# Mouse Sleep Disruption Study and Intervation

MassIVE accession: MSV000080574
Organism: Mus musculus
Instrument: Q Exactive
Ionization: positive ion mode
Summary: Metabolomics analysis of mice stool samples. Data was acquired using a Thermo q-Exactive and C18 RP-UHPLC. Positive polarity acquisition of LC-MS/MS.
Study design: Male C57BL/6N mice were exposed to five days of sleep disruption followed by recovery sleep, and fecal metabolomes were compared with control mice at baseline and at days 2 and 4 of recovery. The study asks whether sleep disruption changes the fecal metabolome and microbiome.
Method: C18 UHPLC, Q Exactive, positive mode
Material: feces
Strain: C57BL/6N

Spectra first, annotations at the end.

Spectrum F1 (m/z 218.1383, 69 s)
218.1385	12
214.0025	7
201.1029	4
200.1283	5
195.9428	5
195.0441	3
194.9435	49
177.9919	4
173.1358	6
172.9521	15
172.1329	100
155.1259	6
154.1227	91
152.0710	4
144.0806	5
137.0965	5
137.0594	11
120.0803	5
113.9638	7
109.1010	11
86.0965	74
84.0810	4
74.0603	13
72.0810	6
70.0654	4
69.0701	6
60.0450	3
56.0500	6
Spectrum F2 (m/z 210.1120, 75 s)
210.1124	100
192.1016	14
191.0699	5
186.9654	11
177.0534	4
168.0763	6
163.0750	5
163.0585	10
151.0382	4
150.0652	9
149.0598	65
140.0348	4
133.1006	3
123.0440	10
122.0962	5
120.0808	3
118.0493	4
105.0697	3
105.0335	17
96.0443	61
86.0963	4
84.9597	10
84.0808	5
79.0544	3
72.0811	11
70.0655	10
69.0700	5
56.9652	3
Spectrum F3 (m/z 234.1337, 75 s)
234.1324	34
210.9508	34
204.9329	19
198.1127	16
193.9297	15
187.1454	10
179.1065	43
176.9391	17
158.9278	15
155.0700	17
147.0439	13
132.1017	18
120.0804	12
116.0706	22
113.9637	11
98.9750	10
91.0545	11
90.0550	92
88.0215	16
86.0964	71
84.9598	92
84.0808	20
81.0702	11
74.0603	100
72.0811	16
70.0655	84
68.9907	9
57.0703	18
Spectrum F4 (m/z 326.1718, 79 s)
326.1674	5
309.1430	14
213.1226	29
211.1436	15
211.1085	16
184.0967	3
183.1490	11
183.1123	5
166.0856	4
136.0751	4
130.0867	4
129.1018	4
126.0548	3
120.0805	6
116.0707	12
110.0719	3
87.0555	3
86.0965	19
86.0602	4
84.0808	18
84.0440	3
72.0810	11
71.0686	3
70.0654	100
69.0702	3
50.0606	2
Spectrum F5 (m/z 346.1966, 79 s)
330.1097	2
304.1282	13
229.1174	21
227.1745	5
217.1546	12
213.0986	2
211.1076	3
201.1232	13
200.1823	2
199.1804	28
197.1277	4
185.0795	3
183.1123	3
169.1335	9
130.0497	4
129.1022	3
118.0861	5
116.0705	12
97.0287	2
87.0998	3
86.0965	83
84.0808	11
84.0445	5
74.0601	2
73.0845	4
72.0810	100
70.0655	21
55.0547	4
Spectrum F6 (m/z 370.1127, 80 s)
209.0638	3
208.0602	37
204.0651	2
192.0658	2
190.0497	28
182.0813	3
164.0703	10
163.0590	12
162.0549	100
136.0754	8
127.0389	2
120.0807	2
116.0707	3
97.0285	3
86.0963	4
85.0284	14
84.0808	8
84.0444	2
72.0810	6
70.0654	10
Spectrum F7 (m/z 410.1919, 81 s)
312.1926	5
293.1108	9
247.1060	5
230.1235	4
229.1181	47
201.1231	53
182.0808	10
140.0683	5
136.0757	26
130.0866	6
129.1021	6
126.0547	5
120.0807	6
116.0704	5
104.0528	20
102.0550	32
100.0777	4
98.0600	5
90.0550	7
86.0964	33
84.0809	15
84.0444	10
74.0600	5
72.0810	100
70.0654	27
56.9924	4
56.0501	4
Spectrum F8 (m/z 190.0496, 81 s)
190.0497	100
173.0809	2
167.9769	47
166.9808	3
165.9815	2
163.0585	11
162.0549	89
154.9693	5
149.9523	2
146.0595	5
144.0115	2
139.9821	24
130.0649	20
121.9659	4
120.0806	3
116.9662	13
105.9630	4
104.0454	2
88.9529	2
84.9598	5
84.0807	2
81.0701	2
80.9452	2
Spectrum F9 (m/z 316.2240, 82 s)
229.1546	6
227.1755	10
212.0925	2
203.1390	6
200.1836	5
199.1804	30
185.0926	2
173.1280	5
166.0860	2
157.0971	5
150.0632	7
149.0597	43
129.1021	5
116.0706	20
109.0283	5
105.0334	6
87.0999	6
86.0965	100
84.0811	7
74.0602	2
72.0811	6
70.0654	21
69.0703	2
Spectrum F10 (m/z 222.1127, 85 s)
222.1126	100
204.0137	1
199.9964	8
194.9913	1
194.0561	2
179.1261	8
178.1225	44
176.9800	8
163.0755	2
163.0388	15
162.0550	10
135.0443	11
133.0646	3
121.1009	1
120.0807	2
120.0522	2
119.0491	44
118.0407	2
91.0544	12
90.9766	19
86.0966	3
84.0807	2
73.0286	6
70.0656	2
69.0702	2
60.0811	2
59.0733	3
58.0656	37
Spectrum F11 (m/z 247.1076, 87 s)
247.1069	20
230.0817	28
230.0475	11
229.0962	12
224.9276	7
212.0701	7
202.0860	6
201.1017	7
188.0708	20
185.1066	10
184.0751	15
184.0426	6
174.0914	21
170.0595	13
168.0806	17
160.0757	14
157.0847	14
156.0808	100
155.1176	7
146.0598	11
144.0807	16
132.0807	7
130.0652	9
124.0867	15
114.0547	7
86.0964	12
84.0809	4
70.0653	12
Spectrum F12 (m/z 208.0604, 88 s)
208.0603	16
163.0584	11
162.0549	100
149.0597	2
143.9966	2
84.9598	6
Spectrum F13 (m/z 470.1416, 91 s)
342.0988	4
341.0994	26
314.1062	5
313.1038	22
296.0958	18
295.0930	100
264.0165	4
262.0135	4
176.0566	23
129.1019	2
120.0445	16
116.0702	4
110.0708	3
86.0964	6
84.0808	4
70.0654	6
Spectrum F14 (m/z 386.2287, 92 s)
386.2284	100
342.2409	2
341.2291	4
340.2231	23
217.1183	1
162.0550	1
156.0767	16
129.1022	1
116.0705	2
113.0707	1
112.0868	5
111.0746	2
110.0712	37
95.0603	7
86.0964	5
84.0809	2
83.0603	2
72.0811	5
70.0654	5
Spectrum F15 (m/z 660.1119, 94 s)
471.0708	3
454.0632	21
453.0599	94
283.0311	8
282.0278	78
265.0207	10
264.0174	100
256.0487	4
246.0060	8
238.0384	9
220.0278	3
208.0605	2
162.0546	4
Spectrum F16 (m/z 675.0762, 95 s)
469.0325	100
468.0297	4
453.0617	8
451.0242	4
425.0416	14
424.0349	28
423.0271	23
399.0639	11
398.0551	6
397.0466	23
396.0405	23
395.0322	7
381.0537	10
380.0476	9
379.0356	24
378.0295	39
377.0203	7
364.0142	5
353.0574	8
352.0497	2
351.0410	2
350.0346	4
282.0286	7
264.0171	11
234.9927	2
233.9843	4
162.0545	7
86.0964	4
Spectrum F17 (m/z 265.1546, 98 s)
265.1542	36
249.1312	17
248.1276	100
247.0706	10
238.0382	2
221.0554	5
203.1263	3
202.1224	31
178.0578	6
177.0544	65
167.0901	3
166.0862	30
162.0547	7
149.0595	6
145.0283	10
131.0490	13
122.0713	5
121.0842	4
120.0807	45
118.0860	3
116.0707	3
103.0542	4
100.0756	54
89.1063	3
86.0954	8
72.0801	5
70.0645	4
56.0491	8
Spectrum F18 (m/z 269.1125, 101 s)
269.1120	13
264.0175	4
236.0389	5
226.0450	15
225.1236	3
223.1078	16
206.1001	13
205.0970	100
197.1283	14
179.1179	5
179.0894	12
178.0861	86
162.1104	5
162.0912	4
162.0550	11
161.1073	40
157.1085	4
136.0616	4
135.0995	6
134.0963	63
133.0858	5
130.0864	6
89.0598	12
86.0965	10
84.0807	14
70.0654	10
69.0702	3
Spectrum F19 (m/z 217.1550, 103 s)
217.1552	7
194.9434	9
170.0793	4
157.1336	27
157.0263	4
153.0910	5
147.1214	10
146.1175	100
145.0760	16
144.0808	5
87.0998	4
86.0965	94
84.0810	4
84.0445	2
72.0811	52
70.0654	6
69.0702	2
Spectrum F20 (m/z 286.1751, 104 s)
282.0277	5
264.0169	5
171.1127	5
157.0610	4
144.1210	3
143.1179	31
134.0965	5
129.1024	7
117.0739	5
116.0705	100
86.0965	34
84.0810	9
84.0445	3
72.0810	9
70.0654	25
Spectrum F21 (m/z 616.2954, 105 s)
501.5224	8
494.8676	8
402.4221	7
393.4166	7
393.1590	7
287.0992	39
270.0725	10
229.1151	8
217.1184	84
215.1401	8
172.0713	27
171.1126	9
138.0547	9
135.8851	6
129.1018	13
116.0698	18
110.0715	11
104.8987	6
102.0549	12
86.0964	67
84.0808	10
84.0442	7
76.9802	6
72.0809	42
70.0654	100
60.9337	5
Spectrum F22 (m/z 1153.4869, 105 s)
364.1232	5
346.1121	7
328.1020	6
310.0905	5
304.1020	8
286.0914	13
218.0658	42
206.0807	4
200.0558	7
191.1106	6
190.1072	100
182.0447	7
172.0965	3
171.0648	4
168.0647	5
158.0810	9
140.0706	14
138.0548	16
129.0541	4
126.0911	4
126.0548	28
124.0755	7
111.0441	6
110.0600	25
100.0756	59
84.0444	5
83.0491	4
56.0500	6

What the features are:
F1 (218.1383): Ion formula C10H20NO4+; adduct and structure open. Class: Carboxylic acids and derivatives.
Peak assignments: m/z 218.1385 C10H20NO4+ precursor; m/z 200.1283 C10H18NO3+; m/z 172.1329 C9H18NO2+; m/z 154.1227 C9H16NO+; m/z 137.0965 C9H13O+; m/z 137.0594 C8H9O2+; m/z 120.0803 C8H10N+; m/z 109.1010 C8H13+; m/z 86.0965 C5H12N+; m/z 74.0603 C3H8NO+; m/z 72.0810 C4H10N+; m/z 70.0654 C4H8N+; m/z 69.0701 C5H9+; m/z 56.0500 C3H6N+
F2 (210.1120): Ion formula C11H16NO3+; adduct and structure open. (p = 0.99).
Peak assignments: m/z 210.1124 C11H16NO3+ precursor; m/z 192.1016 C11H14NO2+; m/z 163.0750 C10H11O2+; m/z 151.0382 C8H7O3+; m/z 149.0598 C9H9O2+; m/z 140.0348 C6H6NO3+; m/z 133.1006 C10H13+; m/z 123.0440 C7H7O2+; m/z 122.0962 C8H12N+; m/z 120.0808 C8H10N+; m/z 118.0493 C4H8NO3+; m/z 105.0697 C8H9+; m/z 105.0335 C7H5O+; m/z 96.0443 C5H6NO+; m/z 86.0963 C5H12N+; m/z 84.0808 C5H10N+; m/z 79.0544 C6H7+; m/z 72.0811 C4H10N+; m/z 70.0655 C4H8N+; m/z 69.0700 C5H9+
F3 (234.1337): Likely formula C10H19NO5 ([M+H]+, ion C10H20NO5+).
Peak assignments: m/z 234.1324 C10H20NO5+ precursor; m/z 198.1127 C10H16NO3+; m/z 155.0700 C8H11O3+; m/z 132.1017 C6H14NO2+; m/z 120.0804 C8H10N+; m/z 116.0706 C5H10NO2+; m/z 91.0545 C7H7+; m/z 90.0550 C3H8NO2+; m/z 86.0964 C5H12N+; m/z 84.0808 C5H10N+; m/z 81.0702 C6H9+; m/z 74.0603 C3H8NO+; m/z 72.0811 C4H10N+; m/z 70.0655 C4H8N+; m/z 57.0703 C4H9+
Possible structures for C10H19NO5 [M+H]+ (probability): CC(O)C(C)(C)C(O)C(=O)NCCC(=O)O 36%; other 64%
F4 (326.1718): Likely formula C15H23N3O5 ([M+H]+, ion C15H24N3O5+).
Peak assignments: m/z 326.1674 C15H24N3O5+ precursor; m/z 309.1430 C15H21N2O5+; m/z 213.1226 C10H17N2O3+; m/z 211.1436 C11H19N2O2+; m/z 211.1085 C10H15N2O3+; m/z 183.1490 C10H19N2O+; m/z 183.1123 C9H15N2O2+; m/z 136.0751 C8H10NO+; m/z 129.1018 C6H13N2O+; m/z 120.0805 C8H10N+; m/z 116.0707 C5H10NO2+; m/z 86.0965 C5H12N+; m/z 84.0808 C5H10N+; m/z 72.0810 C4H10N+; m/z 70.0654 C4H8N+
F5 (346.1966): Likely formula C15H27N3O6 ([M+H]+, ion C15H28N3O6+).
Peak assignments: m/z 229.1174 C10H17N2O4+; m/z 227.1745 C12H23N2O2+; m/z 217.1546 C10H21N2O3+; m/z 201.1232 C9H17N2O3+; m/z 199.1804 C11H23N2O+; m/z 197.1277 C10H17N2O2+; m/z 169.1335 C9H17N2O+; m/z 118.0861 C5H12NO2+; m/z 116.0705 C5H10NO2+; m/z 86.0965 C5H12N+; m/z 84.0808 C5H10N+; m/z 84.0445 C4H6NO+; m/z 72.0810 C4H10N+; m/z 70.0655 C4H8N+; m/z 55.0547 C4H7+
F6 (370.1127): Likely formula C16H19NO9 ([M+H]+, ion C16H20NO9+).
Peak assignments: m/z 208.0602 C10H10NO4+; m/z 190.0497 C10H8NO3+; m/z 164.0703 C9H10NO2+; m/z 162.0549 C9H8NO2+; m/z 136.0754 C8H10NO+; m/z 85.0284 C4H5O2+; m/z 84.0808 C5H10N+; m/z 72.0810 C4H10N+; m/z 70.0654 C4H8N+
Possible structures for C16H19NO9 [M+H]+ (probability): 7-hydroxy-2-oxindole-3-acetic acid beta-glucoside, O=C(O)CC1C(=O)Nc2c(OC3OC(CO)C(O)C(O)C3O)cccc21 14%; other 86%
F7 (410.1919): Likely formula C19H27N3O7 ([M+H]+, ion C19H28N3O7+). Class: Polypeptides. (p = 0.97).
Peak assignments: m/z 312.1926 C15H26N3O4+; m/z 229.1181 C10H17N2O4+; m/z 201.1231 C9H17N2O3+; m/z 182.0808 C9H12NO3+; m/z 136.0757 C8H10NO+; m/z 130.0866 C6H12NO2+; m/z 129.1021 C6H13N2O+; m/z 126.0547 C6H8NO2+; m/z 120.0807 C8H10N+; m/z 116.0704 C5H10NO2+; m/z 102.0550 C4H8NO2+; m/z 98.0600 C5H8NO+; m/z 90.0550 C3H8NO2+; m/z 86.0964 C5H12N+; m/z 84.0809 C5H10N+; m/z 84.0444 C4H6NO+; m/z 74.0600 C3H8NO+; m/z 72.0810 C4H10N+; m/z 70.0654 C4H8N+; m/z 56.0501 C3H6N+
Possible structures for C19H27N3O7 [M+H]+ (probability): Val-Glu-Tyr, CC(C)C(N)C(=O)NC(CCC(=O)O)C(=O)NC(Cc1ccc(O)cc1)C(=O)O 48%; Glu-Val-Tyr, CC(C)C(NC(=O)C(N)CCC(=O)O)C(=O)NC(Cc1ccc(O)cc1)C(=O)O 8%; other 44%
F8 (190.0496): Ion formula C10H8NO3+; adduct and structure open. Class: Quinolines and derivatives. May be an in-source fragment.
Peak assignments: m/z 190.0497 C10H8NO3+ precursor; m/z 162.0549 C9H8NO2+; m/z 146.0595 C9H8NO+
F9 (316.2240): Likely formula C15H29N3O4 ([M+H]+, ion C15H30N3O4+).
Peak assignments: m/z 229.1546 C11H21N2O3+; m/z 227.1755 C12H23N2O2+; m/z 203.1390 C9H19N2O3+; m/z 199.1804 C11H23N2O+; m/z 173.1280 C8H17N2O2+; m/z 157.0971 C7H13N2O2+; m/z 149.0597 C9H9O2+; m/z 129.1021 C6H13N2O+; m/z 116.0706 C5H10NO2+; m/z 109.0283 C6H5O2+; m/z 105.0334 C7H5O+; m/z 86.0965 C5H12N+; m/z 84.0811 C5H10N+; m/z 72.0811 C4H10N+; m/z 70.0654 C4H8N+
F10 (222.1127): Ion formula C12H16NO3+; adduct and structure open. (p = 1.00).
Peak assignments: m/z 222.1126 C12H16NO3+ precursor; m/z 178.1225 C11H16NO+; m/z 163.0755 C10H11O2+; m/z 163.0388 C9H7O3+; m/z 162.0550 C9H8NO2+; m/z 135.0443 C8H7O2+; m/z 133.0646 C9H9O+; m/z 120.0807 C8H10N+; m/z 119.0491 C8H7O+; m/z 91.0544 C7H7+; m/z 86.0966 C5H12N+; m/z 84.0807 C5H10N+; m/z 73.0286 C3H5O2+; m/z 70.0656 C4H8N+; m/z 60.0811 C3H10N+; m/z 58.0656 C3H8N+
Possible structures for C12H16NO3 [M]+ (probability): C[N+](C)(C)CC(=O)c1ccc(C(=O)O)cc1 (in silico) 9%; C[N+](C)(C)C(C(=O)O)C(=O)c1ccccc1 (in silico) 7%; other 84%
F11 (247.1076): Likely formula C13H14N2O3 ([M+H]+, ion C13H15N2O3+).
Peak assignments: m/z 247.1069 C13H15N2O3+ precursor; m/z 230.0817 C13H12NO3+; m/z 229.0962 C13H13N2O2+; m/z 212.0701 C13H10NO2+; m/z 202.0860 C12H12NO2+; m/z 201.1017 C12H13N2O+; m/z 188.0708 C11H10NO2+; m/z 185.1066 C12H13N2+; m/z 184.0751 C12H10NO+; m/z 174.0914 C11H12NO+; m/z 170.0595 C11H8NO+; m/z 168.0806 C12H10N+; m/z 160.0757 C10H10NO+; m/z 156.0808 C11H10N+; m/z 146.0598 C9H8NO+; m/z 144.0807 C10H10N+; m/z 132.0807 C9H10N+; m/z 130.0652 C9H8N+; m/z 114.0547 C5H8NO2+; m/z 70.0653 C4H8N+
Possible structures for C13H14N2O3 [M+H]+ (probability): O=C(O)C1Cc2c([nH]c3ccccc23)C(CO)N1 43%; 2-amino-5-(1H-indol-3-yl)-4-oxopentanoic acid, NC(CC(=O)Cc1c[nH]c2ccccc12)C(=O)O 4%; other 53%
F12 (208.0604): Likely formula C10H9NO4 ([M+H]+, ion C10H10NO4+). (p = 0.92).
Peak assignments: m/z 208.0603 C10H10NO4+ precursor; m/z 162.0549 C9H8NO2+
F13 (470.1416): Likely formula C20H19N7O7 ([M+H]+, ion C20H20N7O7+). (p = 0.99).
Peak assignments: m/z 341.0994 C15H13N6O4+; m/z 176.0566 C7H6N5O+; m/z 120.0445 C7H6NO+; m/z 116.0702 C5H10NO2+; m/z 86.0964 C5H12N+; m/z 84.0808 C5H10N+; m/z 70.0654 C4H8N+
Possible structures for C20H19N7O7 [M+H]+ (probability): N=c1nc(O)c2nc(CN(C=O)c3ccc(C(=O)NC(CCC(=O)O)C(=O)O)cc3)cnc2[nH]1 45%; other 55%
F14 (386.2287): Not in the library, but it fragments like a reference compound (CCCCCC(C)NC(Cc1cnc[nH]1)C(=O)O) offset by +132.0423 = +C5H8O4. Likely C18H31N3O6, observed as [M+H]+. The scaffold is a hypothesis.
Peak assignments: m/z 386.2284 C18H32N3O6+ precursor; m/z 340.2231 C17H30N3O4+; m/z 156.0767 C6H10N3O2+; m/z 112.0868 C5H10N3+; m/z 110.0712 C5H8N3+; m/z 95.0603 C5H7N2+; m/z 83.0603 C4H7N2+
F15 (660.1119): Unassigned.
F16 (675.0762): Unassigned.
F17 (265.1546): Ion formula C14H21N2O3+; adduct and structure open. (p = 1.00).
Peak assignments: m/z 265.1542 C14H21N2O3+ precursor; m/z 248.1276 C14H18NO3+; m/z 202.1224 C13H16NO+; m/z 177.0544 C10H9O3+; m/z 166.0862 C9H12NO2+; m/z 162.0547 C9H8NO2+; m/z 149.0595 C9H9O2+; m/z 145.0283 C9H5O2+; m/z 131.0490 C9H7O+; m/z 120.0807 C8H10N+; m/z 103.0542 C8H7+; m/z 100.0756 C5H10NO+; m/z 86.0954 C5H12N+; m/z 72.0801 C4H10N+; m/z 70.0645 C4H8N+; m/z 56.0491 C3H6N+
F18 (269.1125): Likely formula C12H16N2O5 ([M+H]+, ion C12H17N2O5+). Class: Carboxylic acids and derivatives. (p = 0.97).
Peak assignments: m/z 269.1120 C12H17N2O5+ precursor; m/z 223.1078 C11H15N2O3+; m/z 205.0970 C11H13N2O2+; m/z 197.1283 C10H17N2O2+; m/z 179.1179 C10H15N2O+; m/z 178.0861 C10H12NO2+; m/z 162.0912 C10H12NO+; m/z 162.0550 C9H8NO2+; m/z 161.1073 C10H13N2+; m/z 134.0963 C9H12N+; m/z 133.0858 C6H13O3+; m/z 130.0864 C6H12NO2+; m/z 89.0598 C4H9O2+; m/z 86.0965 C5H12N+; m/z 84.0807 C5H10N+; m/z 70.0654 C4H8N+
Possible structures for C12H16N2O5 [M+H]+ (probability): NC(CCCCn1c(C=O)ccc1C(=O)O)C(=O)O (in silico) 18%; other 82%
F19 (217.1550): Likely formula C10H20N2O3 ([M+H]+, ion C10H21N2O3+). Class: Carboxylic acids and derivatives. (p = 0.96).
Peak assignments: m/z 217.1552 C10H21N2O3+ precursor; m/z 157.1336 C8H17N2O+; m/z 153.0910 C9H13O2+; m/z 146.1175 C7H16NO2+; m/z 86.0965 C5H12N+; m/z 72.0811 C4H10N+; m/z 70.0654 C4H8N+
F20 (286.1751): Level 3: related to the [M+H]+ ion of Valylproline, CC(C)C(N)C(=O)N1CCCC1C(=O)O, with +C3H5NO (+71.0371 Da). That gives C13H23N3O4 ([M+H]+). The scaffold is a hypothesis.
Peak assignments: m/z 143.1179 C7H15N2O+; m/z 129.1024 C6H13N2O+; m/z 116.0705 C5H10NO2+; m/z 86.0965 C5H12N+; m/z 84.0810 C5H10N+; m/z 84.0445 C4H6NO+; m/z 72.0810 C4H10N+; m/z 70.0654 C4H8N+
F21 (616.2954): Likely formula C25H41N7O11 ([M+H]+, ion C25H42N7O11+). Class: Peptidomimetics. (p = 0.92).
Peak assignments: m/z 393.1590 C9H25N6O11+; m/z 287.0992 C10H15N4O6+; m/z 229.1151 C5H17N4O6+; m/z 215.1401 C10H19N2O3+; m/z 172.0713 C6H10N3O3+; m/z 171.1126 C8H15N2O2+; m/z 138.0547 C7H8NO2+; m/z 129.1018 C6H13N2O+; m/z 116.0698 C5H10NO2+; m/z 110.0715 C5H8N3+; m/z 102.0549 C4H8NO2+; m/z 86.0964 C5H12N+; m/z 84.0808 C5H10N+; m/z 84.0442 C4H6NO+; m/z 72.0809 C4H10N+; m/z 70.0654 C4H8N+
F22 (1153.4869): No confident match or formula.
